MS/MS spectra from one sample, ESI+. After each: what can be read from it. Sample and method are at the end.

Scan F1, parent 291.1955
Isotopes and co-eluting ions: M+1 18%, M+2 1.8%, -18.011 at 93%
71.0856:88 "C5H11+";91.0544:137 "C7H7+";99.0805:129 "C6H11O+";105.0704:73 "C8H9+";
117.0700:69 "C9H9+";119.0857:102 "C9H11+";129.0700:91 "C10H9+";131.0858:999 "C10H11+";
133.1015:136 "C10H13+";135.0441:66 "C8H7O2+";143.0858:80 "C11H11+";145.1018:49 "C11H13+";
147.0806:49 "C10H11O+";147.1167:132 "C11H15+";149.0963:324 "C10H13O+";151.1115:63 "C10H15O+";
157.1013:93 "C12H13+";161.0968:41 "C11H13O+";165.0901:50;171.1160:69;
175.1129:61 "C12H15O+";177.0913:877 "C11H13O2+";218.8665:42;227.1797:253 "C17H23+";
245.1904:399 "C17H25O+";255.1718:49;273.1853:621 "C18H25O2+";291.1984:295 "C18H27O3+ precursor"
ID: Ion formula C18H27O3+; adduct and structure open. Confidence 1.00. Observed at 724 s. Collision energy 32.

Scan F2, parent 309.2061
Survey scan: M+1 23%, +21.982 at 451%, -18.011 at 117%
71.0858:96 "C5H11+";91.0543:110 "C7H7+";99.0807:136 "C6H11O+";105.0701:33;
117.0701:62 "C9H9+";119.0859:67 "C9H11+";129.0705:57 "C10H9+";131.0858:999 "C10H11+";
133.1010:134 "C10H13+";135.0442:59 "C8H7O2+";143.0858:44 "C11H11+";145.1018:116 "C11H13+";
147.1170:143 "C11H15+";149.0964:312 "C10H13O+";151.1116:38;157.1008:72 "C12H13+";
165.0917:58 "C10H13O2+";171.1158:60;175.1114:41 "C12H15O+";177.0913:999 "C11H13O2+";
191.1071:62 "C12H15O2+";203.1062:34;227.1796:240 "C17H23+";229.1935:41;
245.1909:368 "C17H25O+";255.1728:38;273.1854:656 "C18H25O2+";291.1956:299 "C18H27O3+"
ID: Ion formula C18H29O4+; adduct and structure open. Confidence 0.99. Observed at 724 s. Collision energy 32.

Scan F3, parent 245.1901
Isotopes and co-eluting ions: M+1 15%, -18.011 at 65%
57.0701:22;71.0857:42 "C5H11+";91.0542:48 "C7H7+";99.0808:61 "C6H11O+";
105.0700:39 "C8H9+";117.0708:34 "C9H9+";119.0859:36 "C9H11+";129.0698:49 "C10H9+";
131.0858:551 "C10H11+";133.1013:32 "C10H13+";143.0857:48 "C11H11+";145.1011:26 "C11H13+";
147.0807:88 "C10H11O+";147.1167:21;157.1017:41 "C12H13+";161.0965:66 "C11H13O+";
171.1173:25 "C13H15+";183.9122:76;199.9440:23;201.0249:19;
201.1651:25;201.9235:20;213.9591:21;217.9521:34;
218.8691:22;227.1806:75 "C17H23+";231.0363:28;245.1910:999 "C17H25O+ precursor"
ID: Ion formula C17H25O+; adduct and structure open. Confidence 0.99. Observed at 725 s. Collision energy 32.

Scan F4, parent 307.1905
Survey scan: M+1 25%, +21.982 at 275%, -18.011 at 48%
71.0858:152 "C5H11+";81.0333:97 "C5H5O+";91.0540:94 "C7H7+";99.0807:194 "C6H11O+";
117.0704:137 "C9H9+";119.0856:237 "C9H11+";129.0705:150 "C10H9+";131.0853:286 "C10H11+";
143.0862:150 "C11H11+";145.0648:61 "C10H9O+";145.1010:209 "C11H13+";147.0808:214 "C10H11O+";
151.1120:128 "C10H15O+";155.0860:58 "C12H11+";163.1128:140 "C11H15O+";171.0815:57;
173.0959:103 "C12H13O+";175.0750:145 "C11H11O2+";189.0915:91 "C12H13O2+";205.1590:79 "C14H21O+";
220.8779:59;225.1648:75 "C17H21+";229.1574:70;233.1886:61;
243.1760:343;261.1852:999 "C17H25O2+";271.1701:469 "C18H23O2+";289.1815:313
ID: Ion formula C18H27O4+; adduct and structure open. Confidence 1.00. Observed at 725 s. Collision energy 32.
Candidates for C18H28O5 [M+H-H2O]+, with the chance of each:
- CCCCCC(=O)CCC1C(=O)CC(O)C1CC=CCC(=O)O, p=14%
- other, p=86%

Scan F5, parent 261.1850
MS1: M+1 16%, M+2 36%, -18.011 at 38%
71.0858:152 "C5H11+";84.9601:61;91.0544:80 "C7H7+";99.0808:179 "C6H11O+";
105.0704:44 "C8H9+";117.0703:96 "C9H9+";119.0857:301 "C9H11+";129.0700:64 "C10H9+";
131.0865:207 "C10H11+";135.0133:78;145.1019:183 "C11H13+";147.0805:273 "C10H11O+";
153.0227:71;159.1174:55 "C12H15+";163.0827:42;163.1105:170;
169.9253:48;173.0970:64 "C12H13O+";177.0925:52;186.9286:45;
201.0454:70;201.1632:192 "C15H21+";204.9395:58;215.1795:68 "C16H23+";
233.1883:58;243.1756:67 "C17H23O+";247.0527:54;261.1865:999 "C17H25O2+ precursor"
ID: Ion formula C17H25O2+; adduct and structure open. Confidence 0.99. Observed at 725 s. Collision energy 32.

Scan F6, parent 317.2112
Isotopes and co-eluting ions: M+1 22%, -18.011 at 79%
105.0705:110 "C8H9+";117.0701:96 "C9H9+";129.0707:130 "C10H9+";131.0861:159 "C10H11+";
141.0712:79;143.0861:141 "C11H11+";145.1022:117 "C11H13+";155.0869:131;
157.1029:108;159.0820:88;169.1005:250 "C13H13+";173.0968:101 "C12H13O+";
183.1180:135 "C14H15+";185.0975:105;187.1118:107 "C13H15O+";197.1340:89;
201.0902:76;201.1279:99 "C14H17O+";211.1504:75;213.1652:123;
239.1800:210 "C18H23+";253.1966:104;257.1902:159 "C18H25O+";271.2072:201;
273.1868:113;281.1903:224 "C20H25O+";299.2011:748 "C20H27O2+";317.2108:999 "C20H29O3+ precursor"
ID: Ion formula C20H29O3+; adduct and structure open. Confidence 1.00. Observed at 725 s. Collision energy 32.
Candidates, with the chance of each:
- Prostaglandin E2, CCCCCC(O)C=CC1C(O)CC(=O)C1CC=CCCCC(=O)O as [M+H-2H2O]+, p=35%
- CCCCC=CC=CC1C(=O)CC(O)C1CC=CCCCC(=O)O as [M+H-H2O]+, p=14%
- Prostaglandin J2, CCCCCC(O)C=CC1C(=O)C=CC1CC=CCCCC(=O)O as [M+H-H2O]+, p=12%
- CCCCCC(O)C=CC1C(=O)CC2OC(=O)CCCC=CCC21 as [M+H-H2O]+, p=9%
- other, p=30%

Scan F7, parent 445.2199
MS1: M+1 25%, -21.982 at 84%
72.0807:10;339.1942:14 "C20H28NaO3+";357.1999:10;383.2195:239 "C22H32NaO4+";
399.2197:23;401.1108:7;401.2300:159 "C22H34NaO5+";409.2015:20;
427.2092:184 "C23H32NaO6+";435.7271:10;445.2191:999 "C23H34NaO7+ precursor"
ID: Ion C23H34NaO7+, likely [M+Na]+ of C23H34O7; structure open. Confidence 0.94. Observed at 726 s. Collision energy 32.

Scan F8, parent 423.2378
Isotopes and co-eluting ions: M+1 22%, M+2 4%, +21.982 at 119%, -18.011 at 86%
67.0546:46 "C5H7+";81.0698:57 "C6H9+";129.0706:49 "C10H9+";131.0864:44 "C10H11+";
133.0655:54 "C9H9O+";145.0661:46;185.0967:51 "C13H13O+";193.1016:46 "C15H13+";
201.1284:81 "C14H17O+";211.1126:48 "C15H15O+";215.1442:86 "C15H19O+";263.1783:58;
281.1904:114 "C20H25O+";291.1605:48 "C17H23O4+";299.2006:84 "C20H27O2+";303.1637:97;
323.2016:110 "C22H27O2+";329.1416:97;341.2119:73 "C22H29O3+";347.1528:89;
351.1948:121 "C23H27O3+";369.2071:260 "C23H29O4+";373.1629:63;387.2164:999 "C23H31O5+";
391.1747:226;405.2271:253 "C23H33O6+";409.1887:154;423.2353:158 "C23H35O7+ precursor"
ID: Ion formula C23H35O7+; adduct and structure open. Confidence 0.98. Observed at 726 s. Collision energy 32.

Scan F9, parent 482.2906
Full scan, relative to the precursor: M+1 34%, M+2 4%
105.0701:14 "C8H9+";107.0493:31 "C7H7O+";107.0732:21 "C7H9N+•";117.0701:11 "C9H9+";
118.0655:19 "C8H8N+";119.0499:15 "C8H7O+";121.0650:20 "C8H9O+";123.0446:28 "C7H7O2+";
132.0806:13 "C9H10N+";147.0445:16 "C9H7O2+";164.0705:27 "C9H10NO2+";165.0548:14 "C9H9O3+";
200.1441:12 "C14H18N+";202.1599:44 "C14H20N+";210.1284:30 "C15H16N+";233.1423:10;
255.1255:22 "C16H17NO2+•";256.1342:17 "C16H18NO2+";260.1689:12;261.1716:11;
301.2170:11 "C20H29O2+";318.2446:30;336.1933:22 "C19H28O5+•";382.2020:90 "C23H28NO4+";
436.2852:71 "C28H38NO3+";464.2820:23;473.2897:14;482.2910:999 "C29H40NO5+ precursor"
ID: Ion formula C29H40NO5+; adduct and structure open. Confidence 0.98. Observed at 726 s. Collision energy 32.

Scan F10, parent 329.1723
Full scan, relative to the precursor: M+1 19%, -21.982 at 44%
98.9843:23;133.8876:5;174.9942:7;297.0435:6;
311.1619:15 "C18H24NaO3+";329.1723:999 "C18H26NaO4+ precursor"
ID: Ion formula C18H26NaO4+; adduct and structure open. Another ion of the same compound would help confirm this. Confidence 0.98. Observed at 727 s. Collision energy 32.

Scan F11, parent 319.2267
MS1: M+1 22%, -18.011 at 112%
67.0544:124 "C5H7+";81.0699:98 "C6H9+";91.0541:81 "C7H7+";93.0702:128 "C7H9+";
95.0856:106 "C7H11+";105.0703:124 "C8H9+";107.0860:79 "C8H11+";109.1013:100 "C8H13+";
111.0808:93 "C7H11O+";117.0699:90 "C9H9+";119.0854:113 "C9H11+";129.0703:80 "C10H9+";
131.0858:144 "C10H11+";133.0652:95 "C9H9O+";145.1016:102 "C11H13+";147.0806:89 "C10H11O+";
147.1170:107 "C11H15+";159.1171:87 "C12H15+";171.1165:85 "C13H15+";173.1321:108 "C13H17+";
185.1322:116 "C14H17+";189.1287:89;203.1435:190 "C14H19O+";273.2214:221 "C19H29O+";
283.2049:186;291.2296:86;301.2164:999 "C20H29O2+";319.2271:807 "C20H31O3+ precursor"
ID: Ion formula C20H31O3+; adduct and structure open. Confidence 1.00. Observed at 727 s. Collision energy 32.

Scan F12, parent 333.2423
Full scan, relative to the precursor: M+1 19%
67.0545:120 "C5H7+";81.0701:84 "C6H9+";93.0702:83 "C7H9+";95.0855:79 "C7H11+";
105.0702:120 "C8H9+";109.1014:82 "C8H13+";117.0702:90 "C9H9+";119.0854:84 "C9H11+";
129.0701:83 "C10H9+";131.0859:205 "C10H11+";133.0654:65 "C9H9O+";133.1010:67 "C10H13+";
143.0852:79 "C11H11+";145.1016:119 "C11H13+";147.0804:88 "C10H11O+";147.1168:86 "C11H15+";
159.1169:86 "C12H15+";161.1324:67 "C12H17+";171.1163:78 "C13H15+";173.1323:156 "C13H17+";
185.1326:111 "C14H17+";187.1481:68 "C14H19+";203.1438:137 "C14H19O+";273.2242:122;
283.2055:155 "C20H27O+";301.2162:999 "C20H29O2+";315.1867:82;333.2407:465 "C21H33O3+ precursor"
ID: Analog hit: Prostaglandin A1 | CCCCCC(O)C=CC1C=CC(=O)C1CCCCCCC(=O)O | [M+H-H2O]+ | delta +14.0157 | +CH2. That gives C21H33O3+. Reads as one more CH2 (methylated form or homolog). The link is tentative. Observed at 727 s. Collision energy 32.

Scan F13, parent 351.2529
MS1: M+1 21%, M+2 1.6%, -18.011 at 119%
67.0546:178 "C5H7+";81.0700:233 "C6H9+";93.0701:277 "C7H9+";95.0856:211 "C7H11+";
105.0703:169 "C8H9+";107.0859:164 "C8H11+";109.1012:154 "C8H13+";119.0856:159 "C9H11+";
121.1020:124 "C9H13+";131.0856:177 "C10H11+";133.1012:130 "C10H13+";145.1013:143 "C11H13+";
147.1170:174 "C11H15+";149.1331:229 "C11H17+";159.1177:173 "C12H15+";161.1323:135 "C12H17+";
173.1331:126 "C13H17+";185.1324:140 "C14H17+";203.1435:127 "C14H19O+";273.2264:179;
275.1994:126;283.2066:154 "C20H27O+";289.2174:140 "C19H29O2+";291.2376:221;
301.2163:999 "C20H29O2+";319.2267:698 "C20H31O3+";333.2475:542;351.2537:391 "C21H35O4+ precursor"
ID: Ion formula C21H35O4+; adduct and structure open. Confidence 1.00. Observed at 727 s. Collision energy 32.

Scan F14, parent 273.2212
67.0545:86 "C5H7+";79.0545:71 "C6H7+";91.0544:152 "C7H7+";93.0702:146 "C7H9+";
95.0855:82 "C7H11+";105.0700:146 "C8H9+";109.1013:70 "C8H13+";117.0700:135 "C9H9+";
119.0853:121 "C9H11+";129.0699:254 "C10H9+";131.0855:169 "C10H11+";133.1012:78 "C10H13+";
143.0857:255 "C11H11+";145.1007:101 "C11H13+";147.0806:77 "C10H11O+";147.1177:125 "C11H15+";
157.1015:513 "C12H13+";161.1339:75;171.1168:461 "C13H15+";185.0969:71;
185.1337:211;189.0921:96;203.1076:236;203.1452:69;
217.1227:153;227.1796:999 "C17H23+";245.1884:137;255.1755:88
ID: Ion formula C19H29O+; adduct and structure open. Confidence 1.00. Observed at 727 s. Collision energy 32.

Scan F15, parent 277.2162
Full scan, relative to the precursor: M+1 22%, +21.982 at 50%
55.0546:69 "C4H7+";67.0544:118 "C5H7+";69.0701:81 "C5H9+";79.0544:200 "C6H7+";
81.0699:171 "C6H9+";83.0856:72 "C6H11+";91.0543:85 "C7H7+";93.0701:451 "C7H9+";
95.0858:146 "C7H11+";105.0701:114 "C8H9+";107.0858:295 "C8H11+";109.1014:74 "C8H13+";
119.0857:125 "C9H11+";121.1014:241 "C9H13+";123.1172:49 "C9H15+";133.1014:110 "C10H13+";
135.1169:212 "C10H15+";147.1170:129 "C11H15+";149.1328:293 "C11H17+";161.1334:128 "C12H17+";
163.1482:128 "C12H19+";171.1172:53;175.1491:73 "C13H19+";207.1391:73 "C13H19O2+";
221.1541:119 "C14H21O2+";235.1688:64 "C15H23O2+";259.2066:52 "C18H27O+";277.2178:999 "C18H29O2+ precursor"
ID: Ion formula C18H29O2+; adduct and structure open. Confidence 1.00. Observed at 727 s. Collision energy 32.

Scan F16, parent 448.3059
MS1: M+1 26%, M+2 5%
103.8507:7;106.0654:9 "C7H8N+";112.0689:14;120.0809:14 "C8H10N+";
151.0622:9 "C8H9NO2+•";166.0841:12;176.1431:19 "C12H18N+";185.0985:8;
202.1593:11 "C14H20N+";208.1333:25 "C12H18NO2+";222.1499:91 "C13H20NO2+";232.1315:9;
234.1536:12;288.1955:9 "C18H26NO2+";332.1045:8;348.2189:13;
358.2173:8;384.2915:16 "C25H38NO2+";402.3014:66 "C25H40NO3+";430.2962:32 "C26H40NO4+";
448.3065:999 "C26H42NO5+ precursor"
ID: Ion formula C26H42NO5+; adduct and structure open. Confidence 0.96. Observed at 728 s. Collision energy 32.

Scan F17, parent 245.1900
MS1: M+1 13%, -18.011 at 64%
81.0701:33 "C6H9+";83.0857:26 "C6H11+";91.0543:28 "C7H7+";93.0703:31 "C7H9+";
95.0853:29 "C7H11+";105.0699:43 "C8H9+";117.0700:56 "C9H9+";119.0857:44 "C9H11+";
129.0701:173 "C10H9+";131.0858:174 "C10H11+";133.1020:45 "C10H13+";143.0855:44 "C11H11+";
145.1012:30 "C11H13+";147.0799:84 "C10H11O+";147.1166:56 "C11H15+";157.1009:46 "C12H13+";
161.0958:102 "C11H13O+";161.1319:49 "C12H17+";171.1163:32 "C13H15+";175.1110:38 "C12H15O+";
175.1476:33 "C13H19+";183.9128:35;185.1323:36 "C14H17+";199.1473:22;
209.1326:66;227.1362:37;227.1875:38;245.1889:999 "C17H25O+ precursor"
ID: Ion formula C17H25O+; adduct and structure open. Confidence 0.97. Observed at 728 s. Collision energy 32.

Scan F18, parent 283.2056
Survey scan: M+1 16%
95.0855:28 "C7H11+";129.0700:39 "C10H9+";131.0851:35 "C10H11+";143.0857:53 "C11H11+";
147.0805:31 "C10H11O+";157.1010:37 "C12H13+";169.1010:25 "C13H13+";171.1161:68 "C13H15+";
173.1326:29 "C13H17+";181.1019:34 "C14H13+";183.1168:46 "C14H15+";185.0962:28 "C13H13O+";
185.1328:111 "C14H17+";195.1167:40 "C15H15+";197.1328:31 "C15H17+";199.1112:85 "C14H15O+";
199.1490:45 "C15H19+";201.1268:25 "C14H17O+";203.1435:38 "C14H19O+";209.1319:57 "C16H17+";
213.1258:41;223.1483:29 "C17H19+";227.1437:34 "C16H19O+";239.1803:25 "C18H23+";
251.1809:38;255.2119:37 "C19H27+";265.1956:131 "C20H25+";283.2057:999 "C20H27O+ precursor"
ID: Ion formula C20H27O+; adduct and structure open. Confidence 1.00. Observed at 728 s. Collision energy 32.

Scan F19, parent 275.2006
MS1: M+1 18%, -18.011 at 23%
55.0548:30 "C4H7+";69.0698:31 "C5H9+";81.0699:53 "C6H9+";88.0757:40;
91.0544:61 "C7H7+";93.0699:59 "C7H9+";95.0857:35 "C7H11+";105.0699:95 "C8H9+";
106.0863:38;107.0863:42 "C8H11+";111.0804:40 "C7H11O+";119.0858:104 "C9H11+";
121.0648:40 "C8H9O+";131.0853:61 "C10H11+";133.1015:72 "C10H13+";145.1014:61 "C11H13+";
147.1173:98 "C11H15+";157.1019:32 "C12H13+";159.1170:84 "C12H15+";161.1326:77 "C12H17+";
173.1321:62 "C13H17+";177.1275:202 "C12H17O+";229.1942:51;239.1790:35 "C18H23+";
247.2041:30;257.1897:100 "C18H25O+";257.2661:43;275.2004:999 "C18H27O2+ precursor"
ID: Ion formula C18H27O2+; adduct and structure open. Class: Fatty Acyls. Confidence 1.00. Observed at 728 s. Collision energy 32.

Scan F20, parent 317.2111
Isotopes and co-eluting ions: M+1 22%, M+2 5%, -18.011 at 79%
67.0544:82 "C5H7+";105.0700:90 "C8H9+";117.0700:88 "C9H9+";131.0858:142 "C10H11+";
133.0654:89 "C9H9O+";145.0650:82 "C10H9O+";145.1013:137 "C11H13+";147.0810:101 "C10H11O+";
155.0859:109 "C12H11+";157.1011:93 "C12H13+";159.0808:118 "C11H11O+";169.1012:149 "C13H13+";
173.0962:120 "C12H13O+";183.1161:129 "C14H15+";185.0962:117 "C13H13O+";187.1118:96 "C13H15O+";
201.1281:129 "C14H17O+";215.1437:201 "C15H19O+";239.1823:84;245.1907:85 "C17H25O+";
253.1975:92;255.1730:118;257.1919:104;271.2072:190;
273.1841:101;281.1899:303 "C20H25O+";299.2009:820 "C20H27O2+";317.2115:999 "C20H29O3+ precursor"
ID: Ion formula C20H29O3+; adduct and structure open. May be an in-source fragment. Confidence 1.00. Observed at 729 s. Collision energy 32.

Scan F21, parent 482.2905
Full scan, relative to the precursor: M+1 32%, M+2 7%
105.0700:16 "C8H9+";106.0651:14 "C7H8N+";107.0495:26 "C7H7O+";107.0729:28 "C7H9N+•";
118.0652:24 "C8H8N+";119.0489:13 "C8H7O+";121.0647:15 "C8H9O+";123.0440:20 "C7H7O2+";
132.0804:19 "C9H10N+";146.0966:14 "C10H12N+";147.0442:13 "C9H7O2+";164.0713:32 "C9H10NO2+";
165.0542:12 "C9H9O3+";202.1598:26 "C14H20N+";210.1282:44 "C15H16N+";233.1408:15 "C14H19NO2+•";
242.1164:13;254.1179:14 "C16H16NO2+";255.1267:30;256.1328:21 "C16H18NO2+";
318.2436:18 "C20H32NO2+";336.1945:36 "C19H28O5+•";382.2012:141 "C23H28NO4+";436.2844:60 "C28H38NO3+";
464.2838:31;472.7939:14;473.2971:20;482.2908:999 "C29H40NO5+ precursor"
ID: Ion formula C29H40NO5+; adduct and structure open. Confidence 0.98. Observed at 730 s. Collision energy 32.

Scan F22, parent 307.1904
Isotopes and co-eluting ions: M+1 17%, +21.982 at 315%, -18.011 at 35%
71.0857:247 "C5H11+";91.0544:107 "C7H7+";99.0806:246 "C6H11O+";105.0702:86 "C8H9+";
117.0701:171 "C9H9+";119.0857:204 "C9H11+";129.0700:284 "C10H9+";131.0858:430 "C10H11+";
143.0856:211 "C11H11+";145.0649:90 "C10H9O+";145.1013:106 "C11H13+";147.0807:228 "C10H11O+";
151.1119:309 "C10H15O+";155.0857:103 "C12H11+";159.0806:86 "C11H11O+";163.1120:81 "C11H15O+";
169.1014:119;173.0963:242 "C12H13O+";175.0754:163 "C11H11O2+";187.0753:119;
203.1427:95 "C14H19O+";225.1639:117 "C17H21+";229.1592:113 "C16H21O+";243.1745:558 "C17H23O+";
261.1850:401 "C17H25O2+";271.1692:999 "C18H23O2+";289.1798:388 "C18H25O3+";307.1922:162 "C18H27O4+ precursor"
ID: Ion formula C18H27O4+; adduct and structure open. Confidence 1.00. Observed at 730 s. Collision energy 32.

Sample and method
Organism or sample type: Homo sapiens
Acquired on: Thermo Q Exactive HF-X Orbitrap
Preparation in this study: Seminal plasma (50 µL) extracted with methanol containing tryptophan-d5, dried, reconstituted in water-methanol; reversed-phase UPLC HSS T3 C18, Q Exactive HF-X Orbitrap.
Clinical group: low semen quality
Birth outcome: Live birth
Material: seminal plasma
Run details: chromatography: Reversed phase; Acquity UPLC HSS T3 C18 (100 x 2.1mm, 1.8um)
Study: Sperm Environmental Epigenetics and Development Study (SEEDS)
